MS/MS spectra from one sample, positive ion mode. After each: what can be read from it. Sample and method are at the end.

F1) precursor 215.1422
mass:105.0699 ab:2106 ann:C8H9+, mass:129.0696 ab:1592 ann:C10H9+, mass:131.0850 ab:1932 ann:C10H11+, mass:143.0851 ab:2084 ann:C11H11+,
mass:145.1003 ab:2783 ann:C11H13+, mass:155.0849 ab:1440 ann:C12H11+, mass:157.1001 ab:2397 ann:C12H13+, mass:187.1476 ab:3567 ann:C14H19+,
mass:197.1321 ab:3310 ann:C15H17+, mass:215.1422 ab:9999 ann:precursor
-> Composition C15H19O+; not identified further. Likely class: Prenol lipids. Estimated probability 1.00. Elutes at 679 s.

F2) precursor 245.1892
mass:105.0692 ab:348, mass:107.0487 ab:3820 ann:C7H7O+, mass:121.0641 ab:895 ann:C8H9O+, mass:133.0638 ab:1046 ann:C9H9O+,
mass:133.1004 ab:447 ann:C10H13+, mass:146.0717 ab:597, mass:147.0801 ab:1675 ann:C10H11O+, mass:161.0956 ab:9999 ann:C11H13O+,
mass:162.0994 ab:1184, mass:245.1894 ab:4235 ann:precursor
-> Composition C17H25O+; not identified further. Estimated probability 0.99. Elutes at 678 s.

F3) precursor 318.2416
mass:93.0696 ab:928 ann:C7H9+, mass:119.0849 ab:1130 ann:C9H11+, mass:121.1005 ab:5361, mass:145.1005 ab:924 ann:C11H13+,
mass:159.1159 ab:1145 ann:C12H15+, mass:189.1264 ab:992 ann:C13H17O+, mass:203.1421 ab:2951 ann:C14H19O+, mass:231.1369 ab:6152 ann:C15H19O2+,
mass:232.1403 ab:983, mass:318.2415 ab:9999 ann:precursor
-> Composition C20H32NO2+; not identified further. Likely class: Prenol lipids. Estimated probability 0.99. Elutes at 681 s.

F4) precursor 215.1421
mass:91.0541 ab:1169 ann:C7H7+, mass:105.0694 ab:2485 ann:C8H9+, mass:129.0691 ab:1610 ann:C10H9+, mass:131.0850 ab:1798 ann:C10H11+,
mass:143.0847 ab:1771 ann:C11H11+, mass:145.1006 ab:2629 ann:C11H13+, mass:157.1005 ab:1999 ann:C12H13+, mass:187.1474 ab:3110 ann:C14H19+,
mass:197.1318 ab:2783 ann:C15H17+, mass:215.1422 ab:9999 ann:precursor
-> Composition C15H19O+; not identified further. Likely class: Prenol lipids. Estimated probability 1.00. Elutes at 677 s.

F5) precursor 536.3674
mass:135.1162 ab:667, mass:159.1158 ab:663 ann:C12H15+, mass:173.1315 ab:683 ann:C13H17+, mass:184.0723 ab:9999 ann:C5H15NO4P+,
mass:185.0755 ab:762, mass:272.1631 ab:1272 ann:C17H22NO2+, mass:520.3054 ab:1878, mass:533.3391 ab:738,
mass:533.3626 ab:674, mass:536.3643 ab:4055 ann:precursor
-> Lipid: LPC 19:1 (C27H54NO7P, [M+H]+). Elutes at 678 s.

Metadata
Species: Dysidea (sponge)
Extract: dichloromethane-methanol (1:1)
Setting: Solomon Islands
Material: frozen sponge tissue
Method: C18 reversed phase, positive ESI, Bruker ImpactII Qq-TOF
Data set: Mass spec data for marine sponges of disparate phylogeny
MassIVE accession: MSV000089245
